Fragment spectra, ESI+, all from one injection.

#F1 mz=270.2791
large, over 25%: [155.1429 [C10H19O+], 270.2787 [C17H36NO+ (precursor)]]
small, up to 25%: [69.0700 [C5H9+], 71.0855 [C5H11+], 81.0699 [C6H9+], 85.0648 [C5H9O+], 87.0440, 95.0855 [C7H11+], 99.0804 [C6H11O+], 109.1011 [C8H13+], 116.1433 [C7H18N+], 135.1167, 156.1464, 165.0697, 183.0805, 184.2058 [C12H26N+ (loss of C5H10O)], 211.0752, 213.1270]
Assignment: The ion is C17H36NO+. Observed at 4.6 min.

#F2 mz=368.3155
large, over 25%: [155.1429 [C10H19O+], 169.1222 [C10H17O2+], 368.3161 [C22H42NO3+ (precursor)]]
small, up to 25%: [71.0492 [C4H7O+], 81.0699 [C6H9+], 99.0804 [C6H11O+], 127.0753 [C7H11O2+], 151.1117 [C10H15O+], 170.1256, 200.2009, 214.1801 [C12H24NO2+]]
Assignment: The ion is C22H42NO3+. Observed at 4.7 min.

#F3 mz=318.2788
large, over 25%: [91.0542 [C7H7+], 318.2788 [C21H36NO+ (precursor)]]
small, up to 25%: [58.0654 [C3H8N+], 92.0574, 226.2164 [C14H28NO+ (loss of C7H8)], 227.2198]
Assignment: The ion is C21H36NO+. Class: Benzene and substituted derivatives. Observed at 4.7 min.

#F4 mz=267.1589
large, over 25%: [111.0440 [C6H7O2+]]
small, up to 25%: [69.0700 [C5H9+], 81.0699 [C6H9+], 83.0491 [C5H7O+], 85.0647 [C5H9O+], 93.0699 [C7H9+], 95.0855 [C7H11+], 97.0648 [C6H9O+], 99.0440 [C5H7O2+], 99.0804 [C6H11O+], 121.1012 [C9H13+], 123.0804 [C8H11O+], 139.1117 [C9H15O+], 209.1171 [C12H17O3+ (loss of C3H6O)], 231.1381 [C15H19O2+ (loss of 2 H2O)], 249.1486 [C15H21O3+ (loss of H2O)], 249.1850, 267.1585 [C15H23O4+ (precursor)]]
Assignment: The ion is C15H23O4+. Observed at 4.7 min.

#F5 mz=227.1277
large, over 25%: [125.0961 [C8H13O+], 167.0703 [C9H11O3+ (loss of C3H8O)], 227.1275 [C12H19O4+ (precursor)]]
small, up to 25%: [55.0545 [C4H7+], 58.0654, 67.0543 [C5H7+], 81.0699 [C6H9+], 83.0855 [C6H11+], 95.0855 [C7H11+], 97.1012 [C7H13+], 107.0855 [C8H11+], 109.1012 [C8H13+], 149.0598 [C9H9O2+ (loss of C3H10O2)], 177.0546, 186.2217, 189.1122 [C9H17O4+ (loss of C3H2)], 209.0806, 209.1525]
Assignment: The ion is C12H19O4+. Possibly formed in the source. Observed at 4.8 min.

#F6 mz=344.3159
large, over 25%: [344.3157 [C20H42NO3+ (precursor)]]
small, up to 25%: [69.0700 [C5H9+], 81.0699 [C6H9+], 95.0856 [C7H11+], 97.0649 [C6H9O+], 123.0805 [C8H11O+], 137.0597, 141.0910 [C8H13O2+], 158.1175 [C8H16NO2+], 163.0754, 186.2217 [C12H28N+], 191.0701, 285.1125, 291.1949, 300.3103, 309.1498, 313.1071, 327.1596]
Assignment: The ion is C20H42NO3+. Observed at 4.8 min.

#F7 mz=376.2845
large, over 25%: [91.0542 [C7H7+], 376.2856 [C23H38NO3+ (precursor)]]
small, up to 25%: [58.0654 [C3H8N+], 71.0492 [C4H7O+], 81.0699 [C6H9+], 84.0808 [C5H10N+], 95.0855 [C7H11+], 97.0648 [C6H9O+], 99.0441 [C5H7O2+], 111.0804 [C7H11O+], 121.1011 [C9H13+], 136.1122 [C9H14N+], 157.0861 [C8H13O3+], 195.1744 [C13H23O+], 223.1693 [C14H23O2+], 241.1797 [C14H25O3+], 268.2270 [C16H30NO2+], 284.2219 [C16H30NO3+ (loss of C7H8)]]
Assignment: The ion is C23H38NO3+. Observed at 4.8 min.

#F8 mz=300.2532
large, over 25%: [300.2534 [C17H34NO3+ (precursor)]]
small, up to 25%: [57.0702 [C4H9+], 58.0653 [C3H8N+], 71.0856 [C5H11+], 81.0698, 85.1011 [C6H13+], 95.0855, 100.0758, 114.0913 [C6H12NO+], 142.0862 [C7H12NO2+], 160.0967 [C7H14NO3+], 161.1001, 184.2060, 186.2218, 237.1849, 283.1328]
Assignment: The ion is C17H34NO3+. Observed at 4.8 min.

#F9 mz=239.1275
large, over 25%: [59.0494 [C3H7O+], 89.0596 [C4H9O2+], 105.0335 [C7H5O+], 163.0752 [C10H11O2+ (loss of C3H8O2)], 178.1225]
small, up to 25%: [57.0701 [C4H9+], 81.0698 [C6H9+], 83.0855 [C6H11+], 85.0647 [C5H9O+], 95.0492 [C6H7O+], 95.0855 [C7H11+], 109.0648 [C7H9O+], 109.1012 [C8H13+], 119.0856 [C9H11+], 133.0859 [C6H13O3+], 137.0962 [C9H13O+], 179.1258, 221.1538]
Assignment: C13H19O4+; most likely C13H18O4 as [M+H]+. No structure assigned. Observed at 4.8 min.

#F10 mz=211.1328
large, over 25%: [81.0334 [C5H5O+], 83.0854 [C6H11+], 99.0440 [C5H7O2+], 105.0335 [C7H5O+], 133.1011 [C10H13+ (loss of C2H6O3)], 149.0596 [C9H9O2+ (loss of C3H10O)], 170.0962, 193.1222 [C12H17O2+ (loss of H2O)], 211.1317 [C12H19O3+ (precursor)]]
small, up to 25%: [72.0808, 81.0698 [C6H9+], 83.0491 [C5H7O+], 95.0491 [C6H7O+], 95.0854 [C7H11+], 119.0855 [C9H11+ (loss of C3H8O3)], 135.1168 [C10H15+ (loss of C2H4O3)], 147.1167 [C11H15+ (loss of CH2O2 + H2O)], 175.1116 [C12H15O+ (loss of 2 H2O)]]
Assignment: The ion is C12H19O3+. Observed at 4.9 min.

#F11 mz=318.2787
large, over 25%: [91.0541 [C7H7+], 318.2785 [C21H36NO+ (precursor)]]
small, up to 25%: [58.0653 [C3H8N+], 92.0575, 226.2162 [C14H28NO+ (loss of C7H8)], 227.2197]
Assignment: The ion is C21H36NO+. Class: Benzene and substituted derivatives. Observed at 4.9 min.

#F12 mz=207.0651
large, over 25%: [207.0651 [C11H11O4+ (precursor)]]
small, up to 25%: [84.9597, 91.0542 [C7H7+], 102.9702, 119.0491 [C8H7O+ (loss of C3H4O3)], 121.0648 [C8H9O+ (loss of C3H2O3)], 123.0805 [C8H11O+ (loss of C3O3)], 125.9861, 136.0517 [C8H8O2+•], 143.9967, 147.0440 [C9H7O2+ (loss of C2H4O2)], 149.0597 [C9H9O2+ (loss of C2H2O2)], 149.0960, 151.0753 [C9H11O2+ (loss of C2O2)], 164.0467 [C9H8O3+•], 167.0127, 179.0702 [C10H11O3+ (loss of CO)], 192.0417 [C10H8O4+•]]
Assignment: C11H11O4+; most likely C11H10O4 as [M+H]+. No structure assigned. Observed at 4.9 min.

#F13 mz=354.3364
large, over 25%: [155.1429 [C10H19O+], 354.3361 [C22H44NO2+ (precursor)]]
small, up to 25%: [57.0701 [C4H9+], 71.0492 [C4H7O+], 71.0855 [C5H11+], 81.0698, 85.0647 [C5H9O+], 99.0804 [C6H11O+], 156.1462, 200.2007 [C12H26NO+]]
Assignment: The ion is C22H44NO2+. Observed at 5.0 min.

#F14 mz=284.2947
large, over 25%: [127.1117 [C8H15O+], 284.2946 [C18H38NO+ (precursor)]]
small, up to 25%: [71.0492 [C4H7O+], 128.1150, 155.1429 [C10H19O+], 158.1902 [C10H24N+]]
Assignment: The ion is C18H38NO+. Observed at 5.0 min.

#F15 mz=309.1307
large, over 25%: [309.1313 [C14H22NaO6+ (precursor)]]
small, up to 25%: [59.0495 [C3H7O+], 71.0492 [C4H7O+], 81.0699 [C6H9+], 93.0699 [C7H9+], 95.0492 [C6H7O+], 95.0856 [C7H11+], 99.0441 [C5H7O2+], 107.0856 [C8H11+], 109.0647 [C7H9O+], 109.1012 [C8H13+], 119.0854 [C9H11+], 121.1015 [C9H13+], 184.2059, 193.1224 [C12H17O2+], 273.1853, 291.1020, 291.1961]
Assignment: The ion is C14H22NaO6+. This ion alone may not settle the call. Observed at 5.0 min.

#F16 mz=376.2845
large, over 25%: [91.0542 [C7H7+], 195.1744 [C13H23O+], 241.1796 [C14H25O3+], 376.2855 [C23H38NO3+ (precursor)]]
small, up to 25%: [58.0654 [C3H8N+], 81.0699 [C6H9+], 95.0855 [C7H11+], 97.0648 [C6H9O+], 107.0855 [C8H11+], 109.1011 [C8H13+], 121.1011 [C9H13+], 125.0961 [C8H13O+], 127.1117 [C8H15O+], 136.1120 [C9H14N+], 223.1691 [C14H23O2+], 238.2162 [C15H28NO+], 274.1933 [C18H26O2+•], 284.2221 [C16H30NO3+ (loss of C7H8)]]
Assignment: The ion is C23H38NO3+. Observed at 5.0 min.

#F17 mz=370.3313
large, over 25%: [370.3312 [C22H44NO3+ (precursor)]]
small, up to 25%: [69.0700 [C5H9+], 71.0492 [C4H7O+], 81.0699 [C6H9+], 95.0855 [C7H11+], 97.0648 [C6H9O+], 109.0648 [C7H9O+], 111.0804 [C7H11O+], 127.0753 [C7H11O2+], 155.1429 [C10H19O+], 156.1465, 167.1066 [C10H15O2+], 169.1221 [C10H17O2+], 171.1378 [C10H19O2+], 186.2216 [C12H28N+], 200.2009 [C12H26NO+], 214.1802 [C12H24NO2+], 216.1961 [C12H26NO2+]]
Assignment: Ion formula probably C22H44NO3+. Observed at 5.1 min.

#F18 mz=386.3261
large, over 25%: [386.3259 [C22H44NO4+ (precursor)]]
small, up to 25%: [58.0655 [C3H8N+], 69.0699 [C5H9+], 81.0699 [C6H9+], 83.0855 [C6H11+], 95.0855 [C7H11+], 97.0648, 97.1012 [C7H13+], 107.0855, 123.0803 [C8H11O+], 125.0959 [C8H13O+], 141.0910, 143.0701 [C7H11O3+], 186.1488 [C10H20NO2+], 186.2218 [C12H28N+], 284.2587 [C17H34NO2+], 326.3052 [C20H40NO2+ (loss of C2H4O2)], 327.3084]
Assignment: Ion formula probably C22H44NO4+. Observed at 5.2 min.

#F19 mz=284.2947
large, over 25%: [127.1115 [C8H15O+], 284.2943 [C18H38NO+ (precursor)]]
small, up to 25%: [57.0701 [C4H9+], 71.0491 [C4H7O+], 85.0647 [C5H9O+], 128.1148, 155.1428 [C10H19O+], 158.1901 [C10H24N+], 240.2319 [C15H30NO+ (loss of C3H8)]]
Assignment: The ion is C18H38NO+. Observed at 5.2 min.

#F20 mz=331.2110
large, over 25%: [83.0854 [C6H11+], 97.1011 [C7H13+], 125.0960 [C8H13O+], 175.0964 [C8H15O4+], 189.1120 [C9H17O4+]]
small, up to 25%: [55.0545 [C4H7+], 69.0699 [C5H9+], 107.0854 [C8H11+], 111.0804 [C7H11O+], 129.0909 [C7H13O2+], 139.0753 [C8H11O2+], 139.1117 [C9H15O+], 143.1066 [C8H15O2+], 149.0596 [C9H9O2+], 153.0908 [C9H13O2+], 157.0858 [C8H13O3+], 171.1013 [C9H15O3+], 313.2031]
Assignment: C17H31O6+; most likely C17H30O6 as [M+H]+. No structure assigned. Observed at 5.2 min.

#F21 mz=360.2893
large, over 25%: [225.1846 [C14H25O2+], 360.2893 [C23H38NO2+ (precursor)]]
small, up to 25%: [71.0491 [C4H7O+], 81.0698 [C6H9+], 91.0541 [C7H7+], 95.0854, 207.1741, 226.1880, 268.2267 [C16H30NO2+ (loss of C7H8)]]
Assignment: The ion is C23H38NO2+. Observed at 5.3 min.

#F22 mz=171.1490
large, over 25%: [72.0444 [C3H6NO+ (loss of C6H13N)], 84.0443 [C4H6NO+ (loss of C5H13N)], 89.0709 [C3H9N2O+ (loss of C6H10)], 130.0498, 171.1492 [C9H19N2O+ (precursor)]]
small, up to 25%: [55.0545 [C4H7+], 69.0699 [C5H9+], 83.0855 [C6H11+ (loss of C3H8N2O)], 97.0076, 107.0855 [C8H11+ (loss of CH8N2O)], 109.1011 [C8H13+ (loss of CH6N2O)], 120.0234, 125.0961 [C8H13O+ (loss of CH6N2)], 130.0080, 130.9663, 148.0184, 148.9769, 153.0910]
Assignment: C9H19N2O+; most likely C9H18N2O as [M+H]+. No structure assigned. Observed at 5.3 min.
Structure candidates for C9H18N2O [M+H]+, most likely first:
- 3-Cyclohexyl-1,1-dimethylurea, CN(C)C(=O)NC1CCCCC1: 0.14
- none of these: 0.86

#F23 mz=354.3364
large, over 25%: [111.0803 [C7H11O+], 155.1428 [C10H19O+], 354.3360 [C22H44NO2+ (precursor)]]
small, up to 25%: [71.0491 [C4H7O+], 71.0855 [C5H11+], 95.0854, 99.0804 [C6H11O+], 113.0959, 156.1462, 169.1221 [C10H17O2+], 200.2007 [C12H26NO+]]
Assignment: Ion formula probably C22H44NO2+. Observed at 5.3 min.

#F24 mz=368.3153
large, over 25%: [155.1429 [C10H19O+], 368.3155 [C22H42NO3+ (precursor)]]
small, up to 25%: [71.0855 [C5H11+], 81.0699, 95.0854 [C7H11+], 99.0804 [C6H11O+], 156.1463, 169.1222, 214.1800 [C12H24NO2+]]
Assignment: The ion is C22H42NO3+. Observed at 5.3 min.

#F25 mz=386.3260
large, over 25%: [101.0596 [C5H9O2+], 386.3257 [C22H44NO4+ (precursor)]]
small, up to 25%: [55.0545 [C4H7+], 61.0398, 69.0699 [C5H9+], 83.0491 [C5H7O+], 83.0854 [C6H11+], 87.0440 [C4H7O2+], 97.0647 [C6H9O+], 115.0752 [C6H11O2+], 125.0961 [C8H13O+], 143.0701 [C7H11O3+], 186.2215 [C12H28N+], 272.2582 [C16H34NO2+], 286.2737 [C17H36NO2+], 287.2771, 297.2421 [C18H33O3+ (loss of C4H11NO)], 300.2895 [C18H38NO2+ (loss of C4H6O2)]]
Assignment: Ion formula probably C22H44NO4+. Observed at 5.4 min.

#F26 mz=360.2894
large, over 25%: [91.0542 [C7H7+], 360.2896 [C23H38NO2+ (precursor)]]
small, up to 25%: [57.0702 [C4H9+], 58.0654 [C3H8N+], 69.0699 [C5H9+], 71.0492 [C4H7O+], 81.0699 [C6H9+], 95.0854 [C7H11+], 109.1012 [C8H13+], 145.0644 [C10H9O+], 163.0753 [C10H11O2+], 186.2214 [C12H28N+], 187.2253, 225.1842 [C14H25O2+], 227.2002 [C14H27O2+], 254.2483 [C16H32NO+], 268.2269 [C16H30NO2+ (loss of C7H8)], 269.2305]
Assignment: C23H38NO2+; most likely C23H38NO2 as [M]+. No structure assigned. Observed at 5.5 min.

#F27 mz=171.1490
large, over 25%: [72.0444 [C3H6NO+ (loss of C6H13N)], 89.0708 [C3H9N2O+ (loss of C6H10)], 130.0498, 171.1490 [C9H19N2O+ (precursor)]]
small, up to 25%: [55.0545 [C4H7+], 69.0700 [C5H9+], 83.0854 [C6H11+ (loss of C3H8N2O)], 84.0443 [C4H6NO+ (loss of C5H13N)], 97.0076, 107.0854 [C8H11+ (loss of CH8N2O)], 109.1010 [C8H13+ (loss of CH6N2O)], 111.0804 [C7H11O+ (loss of C2H8N2)], 125.0959 [C8H13O+ (loss of CH6N2)], 130.0079, 130.9660, 148.0182, 148.9769, 153.0907]
Assignment: C9H19N2O+; most likely C9H18N2O as [M+H]+. No structure assigned. Observed at 5.5 min.
Structure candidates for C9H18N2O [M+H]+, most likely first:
- 3-Cyclohexyl-1,1-dimethylurea, CN(C)C(=O)NC1CCCCC1: 0.14
- none of these: 0.86

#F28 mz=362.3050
large, over 25%: [91.0542 [C7H7+], 362.3055 [C23H40NO2+ (precursor)]]
small, up to 25%: [58.0654 [C3H8N+], 81.0699 [C6H9+], 83.0855 [C6H11+], 84.0808 [C5H10N+], 95.0855 [C7H11+], 107.0491 [C7H7O+], 129.0546, 147.0650, 163.0989 [C10H13NO+•], 175.0966, 211.2055 [C14H27O+], 212.2370 [C14H30N+], 254.2477 [C16H32NO+], 256.2630 [C16H34NO+], 270.2428 [C16H32NO2+ (loss of C7H8)], 321.1447]
Assignment: The ion is C23H40NO2+. Observed at 5.6 min.

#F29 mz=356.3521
large, over 25%: [356.3518 [C22H46NO2+ (precursor)]]
small, up to 25%: [57.0702 [C4H9+], 58.0654 [C3H8N+], 69.0699 [C5H9+], 71.0492 [C4H7O+], 81.0698 [C6H9+], 83.0855 [C6H11+], 85.0647 [C5H9O+], 97.0647 [C6H9O+], 109.1010 [C8H13+], 135.1168 [C10H15+], 153.1273 [C10H17O+], 155.1431 [C10H19O+], 169.1219 [C10H17O2+], 171.1379 [C10H19O2+], 186.2215 [C12H28N+], 198.1851 [C12H24NO+], 270.2788 [C17H36NO+ (loss of C5H10O)]]
Assignment: Ion formula probably C22H46NO2+. Observed at 5.7 min.

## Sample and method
Source given for the study: built environment
Instrument: Q Exactive
This injection: setting: research building; extract: 50% ethanol; surface location: water_fountain; method: C18 positive ESI Q Exactive Plus; material: plastic surface swab
Dataset: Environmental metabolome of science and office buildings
